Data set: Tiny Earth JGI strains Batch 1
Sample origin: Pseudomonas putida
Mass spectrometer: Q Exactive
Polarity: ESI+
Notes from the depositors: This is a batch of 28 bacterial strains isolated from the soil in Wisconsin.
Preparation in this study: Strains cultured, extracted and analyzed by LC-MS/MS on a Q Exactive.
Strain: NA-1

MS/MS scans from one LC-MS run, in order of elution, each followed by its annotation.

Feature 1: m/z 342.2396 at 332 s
70.066 (74.46) "C4H8N+"
86.097 (16.88) "C5H12N+"
98.061 (4.10) "C5H8NO+"
120.081 (10.14)
126.055 (3.71) "C6H8NO2+"
183.150 (11.36) "C10H19N2O+"
195.114 (2.00)
211.145 (10.99) "C11H19N2O2+"
229.155 (100.00) "C11H21N2O3+"
342.239 (13.67) "C17H32N3O4+ precursor"
diprotin A, C17H31N3O4, [M+H]+, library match (level 2). SMILES CCC(C)C(N)C(=O)N1CCCC1C(=O)NC(C(=O)O)C(C)CC No standard was run, so an isomer is possible.

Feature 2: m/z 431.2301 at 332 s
70.066 (87.50) "C4H8N+"
72.082 (2.96)
86.097 (6.81) "C5H12N+"
98.061 (2.85)
116.071 (43.09) "C5H10NO2+"
120.081 (79.64) "C8H10N+"
141.103 (83.69) "C7H13N2O+"
169.098 (100.00) "C8H13N2O2+"
217.134 (20.21) "C13H17N2O+"
245.129 (15.39) "C14H17N2O2+"
263.140 (41.31) "C14H19N2O3+"
316.166 (45.97) "C17H22N3O3+"
360.193 (8.66) "C19H26N3O4+ (loss of C3H5NO)"
431.231 (26.42) "C22H31N4O5+ precursor"
Ion C22H31N4O5+, likely [M+H]+ of C22H30N4O5; structure open. Likely class: Polypeptides.
Ranked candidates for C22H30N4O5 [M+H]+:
CC(N)C(=O)N1CCCC1C(=O)NC(Cc1ccccc1)C(=O)N1CCCC1C(=O)O (in silico) (0.22)
not listed (0.78)

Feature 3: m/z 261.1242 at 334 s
70.066 (70.02) "C4H8N+ pyrrolinium (proline/pyrrolidine immonium)"
98.061 (13.20) "C5H8NO+"
107.050 (20.72) "C7H7O+ hydroxybenzyl"
113.072 (2.98) "C5H9N2O+"
136.076 (82.71) "C8H10NO+ tyrosine immonium"
147.045 (4.61) "C9H7O2+"
154.074 (5.26)
155.082 (13.67) "C7H11N2O2+ (*C1N=C(O)C2CCCN2C1=O)"
188.108 (2.13) "C12H14NO+ (loss of C2H3NO2)"
233.129 (8.48) "C13H17N2O2+ (loss of CO)"
261.124 (100.00) "C14H17N2O3+ precursor"
[M+H]+ of cyclo(tyrosyl-prolyl) (C14H16N2O3); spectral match. O=C1C(Cc2ccc(O)cc2)N=C(O)C2CCCN12

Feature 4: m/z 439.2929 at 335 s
70.066 (83.54) "C4H8N+"
86.097 (57.67) "C5H12N+"
98.061 (4.99) "C5H8NO+"
116.071 (24.58) "C5H10NO2+"
126.055 (6.87) "C6H8NO2+"
183.150 (65.48) "C10H19N2O+"
211.145 (100.00) "C11H19N2O2+"
229.155 (27.42) "C11H21N2O3+"
324.229 (27.03) "C17H30N3O3+"
326.208 (22.47) "C16H28N3O4+"
439.293 (26.68) "C22H39N4O5+ precursor"
Ion C22H39N4O5+, likely [M+H]+ of C22H38N4O5; structure open.
Ranked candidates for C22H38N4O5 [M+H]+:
CC(C)CC(N)C(=O)N1CCCC1C(=O)N1CCCC1C(=O)NC(CC(C)C)C(=O)O (0.04)
CCC(C)C(NC(=O)C1CCCN1C(=O)C1CCCN1C(=O)C(N)CC(C)C)C(=O)O (in silico) (0.04)
CCC(C)C(N)C(=O)N1CCCC1C(=O)N1CCCC1C(=O)NC(C(=O)O)C(C)CC (in silico) (0.03)
CCC(C)C(N)C(=O)N1CCCC1C(=O)N1CCCC1C(=O)NC(CC(C)C)C(=O)O (in silico) (0.03)
not listed (0.86)

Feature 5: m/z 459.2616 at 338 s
70.066 (100.00) "C4H8N+"
72.082 (13.15) "C4H10N+"
98.061 (7.74) "C5H8NO+"
126.056 (9.45) "C6H8NO2+"
169.134 (46.78) "C9H17N2O+"
195.113 (2.35)
197.129 (50.10) "C10H17N2O2+"
263.140 (57.62) "C14H19N2O3+"
360.193 (65.72) "C19H26N3O4+ (loss of C5H9NO)"
459.261 (13.20) "C24H35N4O5+ precursor"
Ion C24H35N4O5+, likely [M+H]+ of C24H34N4O5; structure open.
Ranked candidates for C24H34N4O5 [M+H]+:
CC(C)C(N)C(=O)N1CCCC1C(=O)N1CCCC1C(=O)NC(Cc1ccccc1)C(=O)O (in silico) (0.22)
not listed (0.78)

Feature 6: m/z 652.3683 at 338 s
70.066 (66.85) "C4H8N+"
86.097 (18.86) "C5H12N+"
208.109 (30.96) "C10H14N3O2+"
209.092 (8.34) "C10H13N2O3+"
211.145 (8.03) "C11H19N2O2+"
217.119 (62.65) "C9H17N2O4+"
226.119 (7.86) "C10H16N3O3+"
276.171 (14.88) "C15H22N3O2+"
314.172 (100.00) "C14H24N3O5+"
321.193 (7.60)
322.177 (15.69) "C16H24N3O4+"
339.203 (13.50)
634.358 (12.76) "C30H48N7O8+ (loss of H2O)"
652.368 (9.81) "C30H50N7O9+ precursor"
Ion C30H50N7O9+, likely [M+H]+ of C30H49N7O9; structure open.
Ranked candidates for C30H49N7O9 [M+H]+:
CC(C)CC(NC(=O)C1CCCN1C(=O)C(N)CCC(N)=O)C(=O)N1CCCC1C(=O)N1CCCC1C(=O)NC(C(=O)O)C(C)O (in silico) (0.16)
not listed (0.84)

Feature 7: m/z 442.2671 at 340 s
70.066 (33.69) "C4H8N+"
72.082 (3.00)
84.082 (2.64)
86.097 (100.00) "C5H12N+"
110.072 (3.04)
116.071 (2.80)
130.050 (3.96)
166.896 (2.36)
199.072 (7.62) "C8H11N2O4+"
199.181 (45.83) "C11H23N2O+"
213.123 (2.32)
216.098 (9.26) "C8H14N3O4+"
227.176 (14.59) "C12H23N2O2+"
230.114 (17.80) "C9H16N3O4+"
Ion C20H36N5O6+, likely [M+H]+ of C20H35N5O6; structure open.

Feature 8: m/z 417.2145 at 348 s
70.066 (32.98) "C4H8N+"
116.071 (22.30) "C5H10NO2+"
120.081 (31.54) "C8H10N+"
127.087 (71.83) "C6H11N2O+"
155.082 (100.00) "C7H11N2O2+"
217.134 (2.58)
263.140 (7.70) "C14H19N2O3+"
274.156 (10.47) "C15H20N3O2+"
302.151 (30.20) "C16H20N3O3+"
417.214 (5.76) "C21H29N4O5+ precursor"
Ion C21H29N4O5+, likely [M+H]+ of C21H28N4O5; structure open.
Ranked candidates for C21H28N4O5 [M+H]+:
NCC(=O)N1CCCC1C(=O)NC(Cc1ccccc1)C(=O)N1CCCC1C(=O)O (in silico) (0.21)
not listed (0.79)
